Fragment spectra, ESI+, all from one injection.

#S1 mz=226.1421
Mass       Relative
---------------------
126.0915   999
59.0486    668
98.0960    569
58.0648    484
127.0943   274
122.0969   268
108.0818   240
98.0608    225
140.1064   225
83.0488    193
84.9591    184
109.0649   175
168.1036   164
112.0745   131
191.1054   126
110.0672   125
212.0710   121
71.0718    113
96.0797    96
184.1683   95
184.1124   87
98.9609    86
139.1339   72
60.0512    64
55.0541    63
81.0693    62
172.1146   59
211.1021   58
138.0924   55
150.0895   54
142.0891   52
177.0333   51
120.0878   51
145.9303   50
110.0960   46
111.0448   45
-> Composition C12H20NO3+; not identified further. Estimated probability 0.98. RT 13.1 min.
Peak formulas, by exact mass: 55.0541 C4H7+ | 58.0648 C3H8N+ | 59.0486 C3H7O+ | 81.0693 C6H9+ | 83.0488 C5H7O+ | 98.0608 C5H8NO+ | 98.0960 C6H12N+ | 108.0818 C7H10N+ | 109.0649 C7H9O+ | 110.0960 C7H12N+ | 111.0448 C6H7O2+ | 122.0969 C8H12N+ | 126.0915 C7H12NO+ | 138.0924 C8H12NO+ (C4H8O2 lost) | 140.1064 C8H14NO+ (C4H6O2 lost)

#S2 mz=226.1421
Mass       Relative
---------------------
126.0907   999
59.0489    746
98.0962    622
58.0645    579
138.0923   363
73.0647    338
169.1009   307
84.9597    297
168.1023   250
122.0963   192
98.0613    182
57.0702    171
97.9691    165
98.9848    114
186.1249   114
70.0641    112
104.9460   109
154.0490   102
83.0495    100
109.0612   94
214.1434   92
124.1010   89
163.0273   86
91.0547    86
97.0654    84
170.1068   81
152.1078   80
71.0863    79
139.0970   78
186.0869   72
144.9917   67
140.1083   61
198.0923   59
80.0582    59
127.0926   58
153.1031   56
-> Composition C12H20NO3+; not identified further. Estimated probability 0.98. RT 13.5 min.
Peak formulas, by exact mass: 57.0702 C4H9+ | 58.0645 C3H8N+ | 59.0489 C3H7O+ | 71.0863 C5H11+ | 73.0647 C4H9O+ | 83.0495 C5H7O+ | 91.0547 C7H7+ | 97.0654 C6H9O+ | 98.0962 C6H12N+ | 122.0963 C8H12N+ | 126.0907 C7H12NO+ | 138.0923 C8H12NO+ (C4H8O2 lost) | 152.1078 C9H14NO+ (C3H6O2 lost) | 154.0490 C7H8NO3+ (C5H12 lost) | 168.1023 C9H14NO2+ (C3H6O lost)

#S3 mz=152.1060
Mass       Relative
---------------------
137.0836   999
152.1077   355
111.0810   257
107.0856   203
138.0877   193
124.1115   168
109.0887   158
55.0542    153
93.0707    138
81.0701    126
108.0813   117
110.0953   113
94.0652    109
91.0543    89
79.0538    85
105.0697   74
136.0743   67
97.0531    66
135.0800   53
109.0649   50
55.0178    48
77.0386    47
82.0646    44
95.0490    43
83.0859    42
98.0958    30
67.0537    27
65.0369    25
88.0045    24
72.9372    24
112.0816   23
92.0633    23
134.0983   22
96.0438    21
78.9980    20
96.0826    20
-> Ion C9H14NO+, likely [M+H]+ of C9H13NO; structure open. Estimated probability 0.94. RT 13.3 min.
Peak formulas, by exact mass: 55.0178 C3H3O+ (C6H11N lost) | 55.0542 C4H7+ (C5H7NO lost) | 77.0386 C6H5+ (C3H9NO lost) | 79.0538 C6H7+ (C3H7NO lost) | 81.0701 C6H9+ (C3H5NO lost) | 82.0646 C5H8N+ (C4H6O lost) | 83.0859 C6H11+ (C3H3NO lost) | 91.0543 C7H7+ (C2H7NO lost) | 93.0707 C7H9+ (C2H5NO lost) | 94.0652 C6H8N+ (C3H6O lost) | 95.0490 C6H7O+ (C3H7N lost) | 105.0697 C8H9+ (CH5NO lost) | 107.0856 C8H11+ (CH3NO lost) | 108.0813 C7H10N+ (C2H4O lost) | 109.0649 C7H9O+ (C2H5N lost) | 111.0810 C7H11O+ (C2H3N lost) | 124.1115 C8H14N+ (CO lost) | 135.0800 C9H11O+ (NH3 lost) | 137.0836 C8H11NO+• | 152.1077 C9H14NO+ precursor

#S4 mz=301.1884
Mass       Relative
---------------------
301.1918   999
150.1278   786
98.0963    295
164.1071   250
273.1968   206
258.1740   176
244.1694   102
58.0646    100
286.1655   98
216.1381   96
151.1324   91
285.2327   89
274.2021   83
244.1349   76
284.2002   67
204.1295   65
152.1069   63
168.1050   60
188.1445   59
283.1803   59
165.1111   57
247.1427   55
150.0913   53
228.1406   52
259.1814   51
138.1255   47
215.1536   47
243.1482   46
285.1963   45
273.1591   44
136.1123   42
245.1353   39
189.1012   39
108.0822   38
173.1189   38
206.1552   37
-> Ion formula probably C18H25N2O2+. Estimated probability 0.80. RT 13.7 min.
Peak formulas, by exact mass: 58.0646 C3H8N+ | 98.0963 C6H12N+ | 136.1123 C9H14N+ | 150.0913 C9H12NO+ | 150.1278 C10H16N+ | 152.1069 C9H14NO+ | 164.1071 C10H14NO+ | 188.1445 C13H18N+ | 215.1536 C14H19N2+ (C4H6O2 lost) | 216.1381 C14H18NO+ (C4H7NO lost) | 243.1482 C15H19N2O+ (C3H6O lost) | 244.1694 C16H22NO+ (C2H3NO lost) | 258.1740 C16H22N2O+• | 259.1814 C16H23N2O+ (C2H2O lost) | 273.1591 C16H21N2O2+ (C2H4 lost) | 273.1968 C17H25N2O+ (CO lost) | 283.1803 C18H23N2O+ (H2O lost) | 301.1918 C18H25N2O2+ precursor

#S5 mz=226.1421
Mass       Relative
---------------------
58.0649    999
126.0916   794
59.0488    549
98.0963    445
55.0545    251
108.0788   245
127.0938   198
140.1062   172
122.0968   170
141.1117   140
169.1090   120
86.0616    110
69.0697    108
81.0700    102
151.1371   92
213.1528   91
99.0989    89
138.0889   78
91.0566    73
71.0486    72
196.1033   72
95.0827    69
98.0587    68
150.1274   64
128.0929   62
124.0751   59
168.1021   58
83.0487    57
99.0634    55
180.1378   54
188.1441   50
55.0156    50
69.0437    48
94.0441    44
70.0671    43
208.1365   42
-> Composition C12H20NO3+; not identified further. Estimated probability 0.98. RT 13.0 min.
Peak formulas, by exact mass: 55.0545 C4H7+ | 58.0649 C3H8N+ | 59.0488 C3H7O+ | 69.0697 C5H9+ | 71.0486 C4H7O+ | 81.0700 C6H9+ | 83.0487 C5H7O+ | 98.0963 C6H12N+ | 122.0968 C8H12N+ | 124.0751 C7H10NO+ | 126.0916 C7H12NO+ | 140.1062 C8H14NO+ (C4H6O2 lost) | 150.1274 C10H16N+ (C2H4O3 lost) | 168.1021 C9H14NO2+ (C3H6O lost) | 180.1378 C11H18NO+ (CH2O2 lost)

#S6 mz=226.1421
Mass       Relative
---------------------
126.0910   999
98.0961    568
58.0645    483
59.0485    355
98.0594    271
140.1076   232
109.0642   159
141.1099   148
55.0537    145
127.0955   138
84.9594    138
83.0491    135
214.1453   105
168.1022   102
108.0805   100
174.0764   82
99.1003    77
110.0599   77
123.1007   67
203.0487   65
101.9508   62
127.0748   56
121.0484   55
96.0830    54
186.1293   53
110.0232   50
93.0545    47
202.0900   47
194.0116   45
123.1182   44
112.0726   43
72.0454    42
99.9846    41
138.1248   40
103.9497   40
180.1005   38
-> Composition C12H20NO3+; not identified further. Estimated probability 0.98. RT 13.1 min.
Peak formulas, by exact mass: 55.0537 C4H7+ | 58.0645 C3H8N+ | 59.0485 C3H7O+ | 72.0454 C3H6NO+ | 83.0491 C5H7O+ | 93.0545 C3H9O3+ | 98.0594 C5H8NO+ | 98.0961 C6H12N+ | 108.0805 C7H10N+ | 109.0642 C7H9O+ | 110.0232 C5H4NO2+ | 110.0599 C6H8NO+ | 126.0910 C7H12NO+ | 127.0748 C7H11O2+ (C5H9NO lost) | 140.1076 C8H14NO+ (C4H6O2 lost) | 168.1022 C9H14NO2+ (C3H6O lost)

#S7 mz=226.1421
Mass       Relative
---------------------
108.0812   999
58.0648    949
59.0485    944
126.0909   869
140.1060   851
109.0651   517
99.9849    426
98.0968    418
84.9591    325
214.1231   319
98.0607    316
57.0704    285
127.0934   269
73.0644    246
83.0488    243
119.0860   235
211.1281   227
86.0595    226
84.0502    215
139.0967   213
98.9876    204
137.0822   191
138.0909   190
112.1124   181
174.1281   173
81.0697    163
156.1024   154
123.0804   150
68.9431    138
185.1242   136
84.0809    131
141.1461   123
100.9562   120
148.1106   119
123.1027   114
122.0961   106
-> Composition C12H20NO3+; not identified further. Estimated probability 0.98. RT 13.6 min.
Peak formulas, by exact mass: 57.0704 C4H9+ | 58.0648 C3H8N+ | 59.0485 C3H7O+ | 73.0644 C4H9O+ | 81.0697 C6H9+ | 83.0488 C5H7O+ | 84.0809 C5H10N+ | 86.0595 C4H8NO+ | 98.0607 C5H8NO+ | 98.0968 C6H12N+ | 108.0812 C7H10N+ | 109.0651 C7H9O+ | 112.1124 C7H14N+ | 119.0860 C9H11+ | 122.0961 C8H12N+ | 123.0804 C8H11O+ | 126.0909 C7H12NO+ | 138.0909 C8H12NO+ (C4H8O2 lost) | 156.1024 C8H14NO2+ (C4H6O lost)

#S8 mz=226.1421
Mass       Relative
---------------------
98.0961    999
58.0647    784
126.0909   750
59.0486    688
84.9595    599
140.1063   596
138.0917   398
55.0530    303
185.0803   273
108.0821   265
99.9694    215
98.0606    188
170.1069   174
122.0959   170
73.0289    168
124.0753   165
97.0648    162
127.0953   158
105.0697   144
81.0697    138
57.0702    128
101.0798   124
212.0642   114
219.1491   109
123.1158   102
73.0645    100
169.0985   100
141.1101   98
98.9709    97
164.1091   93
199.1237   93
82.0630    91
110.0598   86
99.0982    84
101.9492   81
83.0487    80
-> Composition C12H20NO3+; not identified further. Estimated probability 0.98. RT 13.6 min.
Peak formulas, by exact mass: 57.0702 C4H9+ | 58.0647 C3H8N+ | 59.0486 C3H7O+ | 73.0289 C3H5O2+ | 73.0645 C4H9O+ | 81.0697 C6H9+ | 83.0487 C5H7O+ | 97.0648 C6H9O+ | 98.0606 C5H8NO+ | 98.0961 C6H12N+ | 105.0697 C8H9+ | 110.0598 C6H8NO+ | 122.0959 C8H12N+ | 124.0753 C7H10NO+ | 126.0909 C7H12NO+ | 138.0917 C8H12NO+ (C4H8O2 lost) | 140.1063 C8H14NO+ (C4H6O2 lost)

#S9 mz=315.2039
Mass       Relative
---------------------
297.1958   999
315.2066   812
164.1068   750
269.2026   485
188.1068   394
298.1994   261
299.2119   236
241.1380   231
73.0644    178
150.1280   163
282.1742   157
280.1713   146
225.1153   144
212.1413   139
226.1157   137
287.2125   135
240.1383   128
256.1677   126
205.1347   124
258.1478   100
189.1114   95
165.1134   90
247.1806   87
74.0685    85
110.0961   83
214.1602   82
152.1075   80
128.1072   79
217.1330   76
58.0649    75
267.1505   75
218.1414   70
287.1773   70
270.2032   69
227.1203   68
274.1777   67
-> Ion C19H27N2O2+, likely [M+H]+ of C19H26N2O2; structure open. Estimated probability 0.73. RT 13.4 min.
Peak formulas, by exact mass: 58.0649 C3H8N+ | 73.0644 C4H9O+ | 110.0961 C7H12N+ | 128.1072 C7H14NO+ | 150.1280 C10H16N+ | 152.1075 C9H14NO+ | 164.1068 C10H14NO+ | 188.1068 C12H14NO+ | 205.1347 C12H17N2O+ | 214.1602 C15H20N+ | 217.1330 C13H17N2O+ (C6H10O lost) | 225.1153 C15H15NO+• | 240.1383 C16H18NO+ (C3H9NO lost) | 247.1806 C15H23N2O+ (C4H4O lost) | 258.1478 C16H20NO2+ (C3H7N lost) | 267.1505 C17H19N2O+ (C2H8O lost) | 269.2026 C18H25N2+ (CH2O2 lost) | 280.1713 C19H22NO+ (H2O + NH3 lost) | 282.1742 C18H22N2O+• | 287.2125 C18H27N2O+ (CO lost) | 297.1958 C19H25N2O+ (H2O lost) | 315.2066 C19H27N2O2+ precursor

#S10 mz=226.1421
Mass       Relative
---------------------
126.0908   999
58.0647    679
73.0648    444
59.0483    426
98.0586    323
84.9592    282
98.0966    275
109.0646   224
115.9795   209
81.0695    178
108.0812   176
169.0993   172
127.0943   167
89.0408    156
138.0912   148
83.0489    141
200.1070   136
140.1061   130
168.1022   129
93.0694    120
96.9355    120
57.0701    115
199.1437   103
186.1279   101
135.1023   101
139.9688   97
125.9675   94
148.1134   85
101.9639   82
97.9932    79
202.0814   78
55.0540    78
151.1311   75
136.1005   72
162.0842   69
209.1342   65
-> Composition C12H20NO3+; not identified further. Estimated probability 0.98. RT 13.5 min.
Peak formulas, by exact mass: 55.0540 C4H7+ | 57.0701 C4H9+ | 58.0647 C3H8N+ | 59.0483 C3H7O+ | 73.0648 C4H9O+ | 81.0695 C6H9+ | 83.0489 C5H7O+ | 93.0694 C7H9+ | 98.0966 C6H12N+ | 108.0812 C7H10N+ | 109.0646 C7H9O+ | 126.0908 C7H12NO+ | 135.1023 C6H15O3+ (C6H5N lost) | 138.0912 C8H12NO+ (C4H8O2 lost) | 140.1061 C8H14NO+ (C4H6O2 lost) | 168.1022 C9H14NO2+ (C3H6O lost)

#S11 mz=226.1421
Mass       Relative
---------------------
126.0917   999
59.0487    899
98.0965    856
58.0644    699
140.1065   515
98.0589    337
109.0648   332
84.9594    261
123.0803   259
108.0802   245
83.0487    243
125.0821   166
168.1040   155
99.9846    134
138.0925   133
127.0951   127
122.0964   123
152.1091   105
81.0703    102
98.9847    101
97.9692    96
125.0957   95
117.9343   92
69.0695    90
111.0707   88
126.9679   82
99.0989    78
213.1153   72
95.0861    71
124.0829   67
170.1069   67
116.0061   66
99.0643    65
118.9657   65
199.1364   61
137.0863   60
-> Composition C12H20NO3+; not identified further. Estimated probability 0.98. RT 13.1 min.
Peak formulas, by exact mass: 58.0644 C3H8N+ | 59.0487 C3H7O+ | 69.0695 C5H9+ | 81.0703 C6H9+ | 83.0487 C5H7O+ | 95.0861 C7H11+ | 98.0965 C6H12N+ | 108.0802 C7H10N+ | 109.0648 C7H9O+ | 122.0964 C8H12N+ | 123.0803 C8H11O+ | 125.0957 C8H13O+ | 126.0917 C7H12NO+ | 140.1065 C8H14NO+ (C4H6O2 lost)

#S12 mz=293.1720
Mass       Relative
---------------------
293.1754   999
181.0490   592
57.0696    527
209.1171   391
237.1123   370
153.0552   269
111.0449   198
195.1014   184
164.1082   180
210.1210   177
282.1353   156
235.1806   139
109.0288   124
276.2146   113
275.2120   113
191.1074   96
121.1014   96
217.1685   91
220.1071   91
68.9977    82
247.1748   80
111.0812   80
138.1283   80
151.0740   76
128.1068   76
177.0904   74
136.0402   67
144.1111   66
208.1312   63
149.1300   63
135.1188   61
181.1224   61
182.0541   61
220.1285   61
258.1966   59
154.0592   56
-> Composition C17H25O4+; not identified further. Estimated probability 0.94. RT 13.2 min.
Peak formulas, by exact mass: 57.0696 C4H9+ | 68.9977 C3HO2+ | 109.0288 C6H5O2+ | 111.0449 C6H7O2+ | 111.0812 C7H11O+ | 121.1014 C9H13+ | 153.0552 C8H9O3+ | 177.0904 C11H13O2+ | 181.0490 C9H9O4+ | 181.1224 C11H17O2+ | 191.1074 C12H15O2+ | 195.1014 C11H15O3+ (C6H10O lost) | 209.1171 C12H17O3+ (C5H8O lost) | 237.1123 C13H17O4+ (C4H8 lost) | 293.1754 C17H25O4+ precursor

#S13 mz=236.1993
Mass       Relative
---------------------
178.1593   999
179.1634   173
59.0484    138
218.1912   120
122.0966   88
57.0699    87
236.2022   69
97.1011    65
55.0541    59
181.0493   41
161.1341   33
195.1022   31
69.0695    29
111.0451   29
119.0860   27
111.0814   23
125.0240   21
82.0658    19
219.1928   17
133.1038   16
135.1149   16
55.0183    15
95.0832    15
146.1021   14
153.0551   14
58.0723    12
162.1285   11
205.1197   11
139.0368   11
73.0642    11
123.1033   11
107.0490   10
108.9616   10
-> Composition C15H26NO+; not identified further. Estimated probability 0.99. RT 13.7 min.
Peak formulas, by exact mass: 55.0541 C4H7+ | 57.0699 C4H9+ | 59.0484 C3H7O+ | 97.1011 C7H13+ | 122.0966 C8H12N+ | 178.1593 C12H20N+ (C3H6O lost) | 218.1912 C15H24N+ (H2O lost) | 236.2022 C15H26NO+ precursor

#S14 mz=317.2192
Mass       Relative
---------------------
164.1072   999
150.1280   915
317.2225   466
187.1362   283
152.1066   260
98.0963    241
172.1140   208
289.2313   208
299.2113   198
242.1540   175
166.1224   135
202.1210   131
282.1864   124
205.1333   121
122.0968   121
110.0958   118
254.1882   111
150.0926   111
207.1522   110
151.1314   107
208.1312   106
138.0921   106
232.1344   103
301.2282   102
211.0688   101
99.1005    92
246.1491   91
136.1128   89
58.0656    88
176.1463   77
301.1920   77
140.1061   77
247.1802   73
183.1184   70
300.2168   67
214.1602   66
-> Formula only (level 4): C19H28N2O2, [M+H]+. RT 13.7 min.
Peak formulas, by exact mass: 58.0656 C3H8N+ | 98.0963 C6H12N+ | 110.0958 C7H12N+ | 122.0968 C8H12N+ | 136.1128 C9H14N+ | 138.0921 C8H12NO+ | 140.1061 C8H14NO+ | 150.1280 C10H16N+ | 152.1066 C9H14NO+ | 164.1072 C10H14NO+ | 166.1224 C10H16NO+ | 187.1362 C13H17N+• | 205.1333 C12H17N2O+ | 214.1602 C15H20N+ | 232.1344 C14H18NO2+ (C5H11N lost) | 242.1540 C16H20NO+ (C3H9NO lost) | 246.1491 C15H20NO2+ (C4H9N lost) | 247.1802 C15H23N2O+ (C4H6O lost) | 282.1864 C19H24NO+ (H2O + NH3 lost) | 299.2113 C19H27N2O+ (H2O lost) | 301.1920 C18H25N2O2+ (CH4 lost) | 317.2225 C19H29N2O2+ precursor

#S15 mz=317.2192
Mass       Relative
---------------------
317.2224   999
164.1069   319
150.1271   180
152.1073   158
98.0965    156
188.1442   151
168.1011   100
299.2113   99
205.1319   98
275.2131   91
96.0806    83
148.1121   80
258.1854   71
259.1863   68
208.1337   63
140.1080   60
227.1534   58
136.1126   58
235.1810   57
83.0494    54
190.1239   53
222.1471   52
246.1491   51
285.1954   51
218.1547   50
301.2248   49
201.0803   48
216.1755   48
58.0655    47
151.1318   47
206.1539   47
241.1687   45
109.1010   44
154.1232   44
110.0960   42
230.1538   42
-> Formula only (level 4): C19H28N2O2, [M+H]+. RT 13.0 min.
Peak formulas, by exact mass: 58.0655 C3H8N+ | 83.0494 C5H7O+ | 96.0806 C6H10N+ | 98.0965 C6H12N+ | 109.1010 C8H13+ | 110.0960 C7H12N+ | 136.1126 C9H14N+ | 140.1080 C8H14NO+ | 148.1121 C10H14N+ | 150.1271 C10H16N+ | 152.1073 C9H14NO+ | 154.1232 C9H16NO+ | 164.1069 C10H14NO+ | 168.1011 C9H14NO2+ | 188.1442 C13H18N+ | 206.1539 C13H20NO+ | 208.1337 C12H18NO2+ | 216.1755 C15H22N+ | 218.1547 C14H20NO+ (C5H9NO lost) | 227.1534 C15H19N2+ (C4H10O2 lost) | 230.1538 C15H20NO+ (C4H9NO lost) | 235.1810 C14H23N2O+ (C5H6O lost) | 246.1491 C15H20NO2+ (C4H9N lost) | 258.1854 C17H24NO+ (C2H5NO lost) | 275.2131 C17H27N2O+ (C2H2O lost) | 285.1954 C18H25N2O+ (CH4O lost) | 299.2113 C19H27N2O+ (H2O lost) | 317.2224 C19H29N2O2+ precursor

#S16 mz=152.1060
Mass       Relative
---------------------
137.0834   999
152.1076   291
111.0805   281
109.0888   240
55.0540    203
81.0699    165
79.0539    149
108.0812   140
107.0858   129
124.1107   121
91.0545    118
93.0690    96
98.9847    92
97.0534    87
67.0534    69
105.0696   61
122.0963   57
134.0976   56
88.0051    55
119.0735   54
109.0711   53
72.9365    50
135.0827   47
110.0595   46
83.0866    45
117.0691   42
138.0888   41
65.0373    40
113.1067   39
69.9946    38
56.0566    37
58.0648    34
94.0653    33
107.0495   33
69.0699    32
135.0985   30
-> Ion C9H14NO+, likely [M+H]+ of C9H13NO; structure open. Estimated probability 0.93. RT 13.2 min.
Peak formulas, by exact mass: 55.0540 C4H7+ (C5H7NO lost) | 67.0534 C5H7+ (C4H7NO lost) | 79.0539 C6H7+ (C3H7NO lost) | 81.0699 C6H9+ (C3H5NO lost) | 91.0545 C7H7+ (C2H7NO lost) | 93.0690 C7H9+ (C2H5NO lost) | 105.0696 C8H9+ (CH5NO lost) | 107.0858 C8H11+ (CH3NO lost) | 108.0812 C7H10N+ (C2H4O lost) | 110.0595 C6H8NO+ (C3H6 lost) | 111.0805 C7H11O+ (C2H3N lost) | 117.0691 C9H9+ (H2O + NH3 lost) | 122.0963 C8H12N+ (CH2O lost) | 137.0834 C8H11NO+• | 152.1076 C9H14NO+ precursor

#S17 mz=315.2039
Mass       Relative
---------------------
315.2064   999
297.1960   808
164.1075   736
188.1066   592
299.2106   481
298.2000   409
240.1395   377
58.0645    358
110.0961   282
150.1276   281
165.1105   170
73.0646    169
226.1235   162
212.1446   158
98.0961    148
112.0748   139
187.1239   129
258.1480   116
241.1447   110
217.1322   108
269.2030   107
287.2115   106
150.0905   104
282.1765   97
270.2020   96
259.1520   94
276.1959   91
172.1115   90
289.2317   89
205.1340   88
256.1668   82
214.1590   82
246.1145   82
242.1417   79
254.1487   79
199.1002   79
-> Ion C19H27N2O2+, likely [M+H]+ of C19H26N2O2; structure open. Estimated probability 0.72. RT 13.5 min.
Peak formulas, by exact mass: 58.0645 C3H8N+ | 73.0646 C4H9O+ | 98.0961 C6H12N+ | 110.0961 C7H12N+ | 150.0905 C9H12NO+ | 150.1276 C10H16N+ | 164.1075 C10H14NO+ | 172.1115 C12H14N+ | 187.1239 C12H15N2+ | 188.1066 C12H14NO+ | 205.1340 C12H17N2O+ | 212.1446 C15H18N+ | 214.1590 C15H20N+ | 226.1235 C15H16NO+ (C4H11NO lost) | 240.1395 C16H18NO+ (C3H9NO lost) | 258.1480 C16H20NO2+ (C3H7N lost) | 276.1959 C17H26NO2+ (C2HN lost) | 287.2115 C18H27N2O+ (CO lost) | 297.1960 C19H25N2O+ (H2O lost) | 315.2064 C19H27N2O2+ precursor

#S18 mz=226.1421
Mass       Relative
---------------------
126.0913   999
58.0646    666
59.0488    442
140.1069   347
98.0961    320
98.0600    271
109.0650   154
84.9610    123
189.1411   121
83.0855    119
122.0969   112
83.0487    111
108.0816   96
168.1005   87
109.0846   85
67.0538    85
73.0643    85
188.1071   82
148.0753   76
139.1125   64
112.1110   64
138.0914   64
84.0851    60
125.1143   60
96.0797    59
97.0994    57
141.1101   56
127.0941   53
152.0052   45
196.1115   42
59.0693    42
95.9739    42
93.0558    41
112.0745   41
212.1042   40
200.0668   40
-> Composition C12H20NO3+; not identified further. Estimated probability 0.98. RT 13.2 min.
Peak formulas, by exact mass: 58.0646 C3H8N+ | 59.0488 C3H7O+ | 67.0538 C5H7+ | 73.0643 C4H9O+ | 83.0487 C5H7O+ | 83.0855 C6H11+ | 98.0600 C5H8NO+ | 98.0961 C6H12N+ | 108.0816 C7H10N+ | 109.0650 C7H9O+ | 122.0969 C8H12N+ | 126.0913 C7H12NO+ | 138.0914 C8H12NO+ (C4H8O2 lost) | 139.1125 C9H15O+ (C3H5NO2 lost) | 140.1069 C8H14NO+ (C4H6O2 lost) | 148.0753 C9H10NO+ (C3H10O2 lost)

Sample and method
Sample origin: Streptomyces sp.
Material: mycelium
Strain: CBMAI 2043
Data set: Endophytic Streptomyces sp. CBMAI 2043
Accession: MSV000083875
